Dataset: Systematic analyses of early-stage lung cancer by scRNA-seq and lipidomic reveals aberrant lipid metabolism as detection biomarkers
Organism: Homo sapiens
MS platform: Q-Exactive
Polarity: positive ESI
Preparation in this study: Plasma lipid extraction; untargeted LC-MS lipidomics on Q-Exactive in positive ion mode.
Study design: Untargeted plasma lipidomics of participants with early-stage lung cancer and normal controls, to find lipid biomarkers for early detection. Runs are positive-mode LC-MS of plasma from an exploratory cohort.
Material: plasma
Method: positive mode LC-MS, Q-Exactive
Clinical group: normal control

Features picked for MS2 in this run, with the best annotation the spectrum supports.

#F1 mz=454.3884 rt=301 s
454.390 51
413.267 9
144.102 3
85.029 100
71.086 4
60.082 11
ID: acylcarnitine; CAR 20:1; C27H51NO4; [M+H]+. Double-bond position and branching are not determined.
Fragment ions: 454.390 = precursor; 85.029 = C4H5O2+; 60.082 = C3H10N+

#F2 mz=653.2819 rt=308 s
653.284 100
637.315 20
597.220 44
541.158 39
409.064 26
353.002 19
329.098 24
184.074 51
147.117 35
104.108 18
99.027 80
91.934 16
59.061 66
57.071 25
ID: Precursor ion composition C36H40F3N2O6+; no structure assigned.
Fragment ions: 653.284 = precursor; 597.220 = C32H32F3N2O6+ loss of C4H8; 541.158 = C28H24F3N2O6+; 147.117 = C11H15+; 104.108 = C5H14NO+; 99.027 = C2H5F2O2+; 59.061 = C2H7N2+; 57.071 = C4H9+

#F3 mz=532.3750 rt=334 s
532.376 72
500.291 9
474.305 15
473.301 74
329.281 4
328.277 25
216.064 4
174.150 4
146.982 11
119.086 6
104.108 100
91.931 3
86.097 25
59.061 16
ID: C26H56NO6P, [M+Na]+: LPC O-18:0 or an isomer (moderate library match). The spectrum gives chain length, not branching or attachment site. Belongs to ether lysophosphatidylcholine.
Fragment ions: 532.376 = precursor; 473.301 = C23H47NaO6P+ loss of C3H9N; 146.982 = C2H5NaO4P+; 104.108 = C5H14NO+; 86.097 = C5H12N+

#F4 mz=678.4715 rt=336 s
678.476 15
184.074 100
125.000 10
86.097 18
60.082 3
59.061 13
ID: The ion is C35H69NO9P+. Class: Glycerophospholipids. Confidence 0.98.
Fragment ions: 678.476 = precursor; 125.000 = C2H6O4P+; 86.097 = C5H12N+

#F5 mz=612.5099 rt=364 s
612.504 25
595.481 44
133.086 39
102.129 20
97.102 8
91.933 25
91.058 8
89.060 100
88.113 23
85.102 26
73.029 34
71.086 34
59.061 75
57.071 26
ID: The ion is C32H70NO9+. Class: Organooxygen compounds. Confidence 0.99.
Fragment ions: 612.504 = precursor; 595.481 = C32H67O9+ loss of NH3; 97.102 = C7H13+; 85.102 = C6H13+; 73.029 = C3H5O2+; 71.086 = C5H11+; 57.071 = C4H9+

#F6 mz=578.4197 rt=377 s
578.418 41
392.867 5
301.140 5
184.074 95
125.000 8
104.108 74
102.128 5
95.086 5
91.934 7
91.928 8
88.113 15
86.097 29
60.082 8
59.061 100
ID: [M+H]+ of LPC 22:1, C30H60NO7P (rule-based lipid annotation). The chain is known only by its carbons and double bonds.
Fragment ions: 578.418 = precursor; 125.000 = C2H6O4P+; 104.108 = C5H14NO+; 102.128 = C6H16N+; 95.086 = C7H11+; 88.113 = C5H14N+; 86.097 = C5H12N+; 60.082 = C3H10N+

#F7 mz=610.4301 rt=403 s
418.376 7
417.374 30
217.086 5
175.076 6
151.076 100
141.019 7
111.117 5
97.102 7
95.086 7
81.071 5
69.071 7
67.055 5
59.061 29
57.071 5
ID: C34H60NO8+; most likely C34H56O8 as [M+NH4]+. No structure assigned. Class: Prenol lipids. Confidence 0.99.
Candidates for C34H56O8 [M+NH4]+, with the chance of each: Cc1c(OC2OC(C(=O)O)C(O)C(O)C2O)cc2c(c1C)OC(C)(CCCC(C)CCCC(C)CCCC(C)C)CC2 (in silico) 0.11; something else 0.89
Fragment ions: 417.374 = C28H49O2+; 217.086 = C13H13O3+; 175.076 = C11H11O2+; 151.076 = C9H11O2+; 141.019 = C6H5O4+; 111.117 = C8H15+; 97.102 = C7H13+; 95.086 = C7H11+; 81.071 = C6H9+; 69.071 = C5H9+; 67.055 = C5H7+; 57.071 = C4H9+

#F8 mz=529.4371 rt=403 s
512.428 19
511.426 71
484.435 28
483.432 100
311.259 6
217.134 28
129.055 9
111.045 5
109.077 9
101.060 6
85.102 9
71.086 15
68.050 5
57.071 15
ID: Tentative composition C33H57N2O3+. This ion alone may not settle the call. Confidence 0.64.
Fragment ions: 511.426 = C33H55N2O2+ loss of H2O; 483.432 = C32H55N2O+ loss of CH2O2; 311.259 = C19H35O3+; 217.134 = C13H17N2O+; 129.055 = C6H9O3+; 111.045 = C6H7O2+; 109.077 = C6H9N2+; 101.060 = C5H9O2+; 85.102 = C6H13+; 71.086 = C5H11+; 68.050 = C4H6N+; 57.071 = C4H9+

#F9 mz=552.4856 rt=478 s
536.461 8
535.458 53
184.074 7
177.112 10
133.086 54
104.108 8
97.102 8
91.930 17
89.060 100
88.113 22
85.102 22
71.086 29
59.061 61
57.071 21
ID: The ion is C30H66NO7+. Class: Organooxygen compounds. Confidence 0.91.
Fragment ions: 535.458 = C30H63O7+ loss of NH3; 97.102 = C7H13+; 85.102 = C6H13+; 71.086 = C5H11+; 57.071 = C4H9+

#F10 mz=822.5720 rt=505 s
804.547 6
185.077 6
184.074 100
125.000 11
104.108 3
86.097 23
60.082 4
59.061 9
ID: C46H81NO9P+; most likely C46H80NO9P as [M+H]+. No structure assigned. Class: Glycerophospholipids. Confidence 0.90.
Fragment ions: 125.000 = C2H6O4P+; 86.097 = C5H12N+; 60.082 = C3H10N+

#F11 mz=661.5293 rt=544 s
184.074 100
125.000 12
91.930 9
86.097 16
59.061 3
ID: Fragments are those of a sphingomyelin. Mass fits SM 31:1;O2, C36H73N2O6P, as [M+H]+. Only the total of carbons and double bonds is known.
Fragment ions: 86.097 = C5H12N+

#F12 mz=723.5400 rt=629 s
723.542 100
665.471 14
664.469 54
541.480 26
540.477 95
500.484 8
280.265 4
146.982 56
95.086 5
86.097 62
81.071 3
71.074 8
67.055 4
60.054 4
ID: The ion is C39H77N2NaO6P+. Class: Sphingolipids. Confidence 0.98.
Fragment ions: 723.542 = precursor; 664.469 = C36H68NNaO6P+ loss of C3H9N; 95.086 = C7H11+; 86.097 = C5H12N+; 67.055 = C5H7+

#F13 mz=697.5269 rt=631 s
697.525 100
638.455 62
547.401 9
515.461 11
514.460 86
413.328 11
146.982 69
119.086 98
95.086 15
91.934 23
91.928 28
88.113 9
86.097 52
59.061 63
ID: C37H75N2NaO6P+; most likely C37H75N2O6P as [M+Na]+. No structure assigned. Class: Sphingolipids. Confidence 0.96.
Fragment ions: 697.525 = precursor; 638.455 = C34H66NNaO6P+ loss of C3H9N; 119.086 = C9H11+; 95.086 = C7H11+; 88.113 = C5H14N+; 86.097 = C5H12N+; 59.061 = C2H7N2+

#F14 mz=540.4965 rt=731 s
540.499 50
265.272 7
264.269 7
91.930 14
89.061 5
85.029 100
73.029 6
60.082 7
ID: [M+H]+ of CAR 26:0, C33H65NO4 (rule-based lipid annotation). Branching and the place of the chain on the backbone are not determined.
Fragment ions: 540.499 = precursor; 264.269 = C18H34N+; 85.029 = C4H5O2+; 73.029 = C3H5O2+; 60.082 = C3H10N+

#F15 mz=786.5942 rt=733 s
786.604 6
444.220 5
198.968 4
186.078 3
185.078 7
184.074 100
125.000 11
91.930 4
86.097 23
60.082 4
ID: The ion is C44H85NO8P+. Class: Glycerophospholipids. Confidence 1.00.
Fragment ions: 786.604 = precursor; 125.000 = C2H6O4P+; 86.097 = C5H12N+

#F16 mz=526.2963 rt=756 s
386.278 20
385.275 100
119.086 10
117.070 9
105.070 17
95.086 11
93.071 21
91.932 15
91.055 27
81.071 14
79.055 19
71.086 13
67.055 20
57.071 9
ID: C27H44NO7P, [M+H]+: LPE 22:6 or an isomer (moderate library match). (lysophosphatidylethanolamine).
Fragment ions: 119.086 = C9H11+; 117.070 = C9H9+; 105.070 = C8H9+; 95.086 = C7H11+; 93.071 = C7H9+; 91.055 = C7H7+

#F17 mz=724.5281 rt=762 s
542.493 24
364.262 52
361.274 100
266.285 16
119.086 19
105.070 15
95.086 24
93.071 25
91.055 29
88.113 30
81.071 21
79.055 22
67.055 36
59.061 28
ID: The ion is C41H75NO7P+. Class: Glycerophospholipids. Confidence 1.00.
Fragment ions: 364.262 = C18H39NO4P+; 361.274 = C23H37O3+; 266.285 = C18H36N+; 119.086 = C9H11+; 105.070 = C8H9+; 95.086 = C7H11+; 93.071 = C7H9+; 91.055 = C7H7+; 88.113 = C5H14N+; 81.071 = C6H9+; 79.055 = C6H7+; 67.055 = C5H7+

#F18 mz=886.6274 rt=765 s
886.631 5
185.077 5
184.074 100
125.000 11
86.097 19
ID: Level 3: PC 44:8 | C52H88NO8P | [M+H]+. Only the total of carbons and double bonds is known.
Fragment ions: 886.631 = precursor; 125.000 = C2H6O4P+; 86.097 = C5H12N+

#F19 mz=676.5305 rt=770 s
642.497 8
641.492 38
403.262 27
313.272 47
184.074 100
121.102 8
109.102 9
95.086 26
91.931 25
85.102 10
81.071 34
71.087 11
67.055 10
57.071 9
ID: Level 3: PC O-29:1 | C37H74NO7P | [M+H]+.
Fragment ions: 641.492 = C37H70O6P+ loss of H2O + NH3; 403.262 = C21H40O5P+; 121.102 = C9H13+; 109.102 = C8H13+; 95.086 = C7H11+; 85.102 = C6H13+; 81.071 = C6H9+; 71.087 = C5H11+; 67.055 = C5H7+; 57.071 = C4H9+

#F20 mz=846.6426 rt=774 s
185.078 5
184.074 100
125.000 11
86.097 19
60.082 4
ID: ether phosphatidylcholine; PC O-42:7; C50H88NO7P; [M+H]+.
Fragment ions: 125.000 = C2H6O4P+; 86.097 = C5H12N+

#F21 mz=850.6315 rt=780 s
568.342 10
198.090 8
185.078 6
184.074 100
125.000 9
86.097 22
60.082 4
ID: C49H89NO8P+; most likely C49H88NO8P as [M+H]+. No structure assigned. Confidence 0.91.
Fragment ions: 568.342 = C30H51NO7P+; 198.090 = C6H17NO4P+; 125.000 = C2H6O4P+; 86.097 = C5H12N+

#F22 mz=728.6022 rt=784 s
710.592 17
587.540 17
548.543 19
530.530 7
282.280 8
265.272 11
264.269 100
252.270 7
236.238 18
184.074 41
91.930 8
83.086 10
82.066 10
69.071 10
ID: Level 3: HexCer 18:1;O2/18:0 | C42H81NO8 | [M+H]+. Double-bond positions are not determined.
Fragment ions: 710.592 = C42H80NO7+ loss of H2O; 587.540 = C39H71O3+; 548.543 = C36H70NO2+; 530.530 = C36H68NO+; 282.280 = C18H36NO+; 264.269 = C18H34N+; 252.270 = C17H34N+; 236.238 = C16H30N+; 83.086 = C6H11+; 82.066 = C5H8N+; 69.071 = C5H9+

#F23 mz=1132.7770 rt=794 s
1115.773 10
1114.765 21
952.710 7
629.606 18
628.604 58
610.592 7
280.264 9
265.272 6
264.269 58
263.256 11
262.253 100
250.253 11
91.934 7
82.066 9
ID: C60H110NO18+; most likely C60H109NO18 as [M+H]+. No structure assigned. Class: Sphingolipids. Confidence 0.98.
Candidates for C60H109NO18 [M+H]+, with the chance of each: CCCCCCCCC=CCCCCCCCCCCCCCC(=O)NC(COC1OC(CO)C(OC2OC(CO)C(OC3OC(CO)C(O)C(O)C3O)C(O)C2O)C(O)C1O)C(O)C=CCCC=CCCCCCCCCC (in silico) 0.13; something else 0.87
Fragment ions: 1114.765 = C60H108NO17+ loss of H2O; 952.710 = C54H98NO12+; 280.264 = C18H34NO+; 264.269 = C18H34N+; 262.253 = C18H32N+; 250.253 = C17H32N+; 82.066 = C5H8N+

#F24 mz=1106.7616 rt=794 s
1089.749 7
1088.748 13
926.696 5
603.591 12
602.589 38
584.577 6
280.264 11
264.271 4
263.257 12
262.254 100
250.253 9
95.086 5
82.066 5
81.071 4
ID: C58H108NO18+; most likely C58H107NO18 as [M+H]+. No structure assigned. Class: Sphingolipids. Confidence 0.99.
Candidates for C58H107NO18 [M+H]+, with the chance of each: CCCCCCCCCC=CCCC=CC(O)C(COC1OC(CO)C(OC2OC(CO)C(OC3OC(CO)C(O)C(O)C3O)C(O)C2O)C(O)C1O)NC(=O)CCCCCCCCCCCCCCCCCCCCC 0.44; something else 0.56
Fragment ions: 1088.748 = C58H106NO17+ loss of H2O; 926.696 = C52H96NO12+; 280.264 = C18H34NO+; 262.254 = C18H32N+; 250.253 = C17H32N+; 95.086 = C7H11+; 82.066 = C5H8N+

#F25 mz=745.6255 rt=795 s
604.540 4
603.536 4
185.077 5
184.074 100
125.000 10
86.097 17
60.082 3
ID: SM 37:1;O2, C42H85N2O6P, [M+H]+; sphingomyelin by its class-specific fragments. Only the total of carbons and double bonds is known.
Fragment ions: 125.000 = C2H6O4P+; 86.097 = C5H12N+

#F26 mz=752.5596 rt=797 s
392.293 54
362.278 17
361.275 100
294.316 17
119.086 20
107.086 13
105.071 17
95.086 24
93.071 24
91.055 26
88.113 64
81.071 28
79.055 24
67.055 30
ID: The ion is C43H79NO7P+. Class: Glycerophospholipids. Confidence 0.99.
Fragment ions: 392.293 = C20H43NO4P+; 361.275 = C23H37O3+; 294.316 = C20H40N+; 119.086 = C9H11+; 107.086 = C8H11+; 105.071 = C8H9+; 95.086 = C7H11+; 93.071 = C7H9+; 91.055 = C7H7+; 88.113 = C5H14N+; 81.071 = C6H9+; 79.055 = C6H7+; 67.055 = C5H7+

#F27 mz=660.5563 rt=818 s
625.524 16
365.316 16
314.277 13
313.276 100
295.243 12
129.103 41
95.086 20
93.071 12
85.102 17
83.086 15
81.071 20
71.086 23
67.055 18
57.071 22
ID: diacylglycerol; DG 16:0_22:5; C41H70O5; [M+NH4]+.
Fragment ions: 625.524 = C41H69O4+ loss of H2O + NH3; 313.276 = C19H37O3+; 295.243 = C22H31+; 95.086 = C7H11+; 93.071 = C7H9+; 85.102 = C6H13+; 83.086 = C6H11+; 81.071 = C6H9+; 71.086 = C5H11+; 67.055 = C5H7+; 57.071 = C4H9+

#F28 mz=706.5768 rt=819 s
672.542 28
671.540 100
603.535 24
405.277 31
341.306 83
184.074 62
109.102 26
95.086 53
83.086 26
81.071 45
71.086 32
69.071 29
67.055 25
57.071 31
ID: Lipid: PC O-31:0 (C39H80NO7P, [M+H]+).
Fragment ions: 671.540 = C39H76O6P+ loss of H2O + NH3; 603.535 = C39H71O4+; 405.277 = C21H42O5P+; 341.306 = C21H41O3+; 109.102 = C8H13+; 95.086 = C7H11+; 83.086 = C6H11+; 81.071 = C6H9+; 71.086 = C5H11+; 69.071 = C5H9+; 67.055 = C5H7+; 57.071 = C4H9+

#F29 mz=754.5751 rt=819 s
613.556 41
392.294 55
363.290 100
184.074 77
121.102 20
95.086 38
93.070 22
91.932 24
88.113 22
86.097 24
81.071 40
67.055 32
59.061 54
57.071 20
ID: The ion is C43H81NO7P+. Class: Glycerophospholipids. Confidence 0.99.
Fragment ions: 613.556 = C41H73O3+; 392.294 = C20H43NO4P+; 363.290 = C23H39O3+; 121.102 = C9H13+; 95.086 = C7H11+; 93.070 = C7H9+; 88.113 = C5H14N+; 86.097 = C5H12N+; 81.071 = C6H9+; 67.055 = C5H7+; 57.071 = C4H9+

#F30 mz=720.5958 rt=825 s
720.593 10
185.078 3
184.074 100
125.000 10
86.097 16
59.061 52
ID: The ion is C40H83NO7P+. Class: Glycerophospholipids. Confidence 1.00.
Fragment ions: 720.593 = precursor; 125.000 = C2H6O4P+; 86.097 = C5H12N+

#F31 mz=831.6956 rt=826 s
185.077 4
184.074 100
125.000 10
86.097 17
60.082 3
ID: The ion is C47H96N2O7P+. This ion alone may not settle the call. Confidence 0.94.
Fragment ions: 86.097 = C5H12N+

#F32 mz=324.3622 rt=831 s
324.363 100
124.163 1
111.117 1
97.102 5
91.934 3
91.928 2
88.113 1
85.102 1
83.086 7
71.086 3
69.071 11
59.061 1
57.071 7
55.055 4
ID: The ion is C22H46N+. Confidence 1.00.
Fragment ions: 324.363 = precursor; 111.117 = C8H15+; 97.102 = C7H13+; 88.113 = C5H14N+; 85.102 = C6H13+; 83.086 = C6H11+; 71.086 = C5H11+; 69.071 = C5H9+; 57.071 = C4H9+; 55.055 = C4H7+

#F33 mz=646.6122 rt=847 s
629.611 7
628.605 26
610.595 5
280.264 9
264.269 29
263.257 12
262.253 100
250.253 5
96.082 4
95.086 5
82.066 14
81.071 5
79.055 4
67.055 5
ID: C42H80NO3+; most likely C42H79NO3 as [M+H]+. No structure assigned. Class: Sphingolipids. Confidence 0.96.
Fragment ions: 628.605 = C42H78NO2+ loss of H2O; 610.595 = C42H76NO+ loss of 2 H2O; 280.264 = C18H34NO+; 264.269 = C18H34N+; 262.253 = C18H32N+; 250.253 = C17H32N+; 96.082 = C6H10N+; 95.086 = C7H11+; 82.066 = C5H8N+; 81.071 = C6H9+; 67.055 = C5H7+
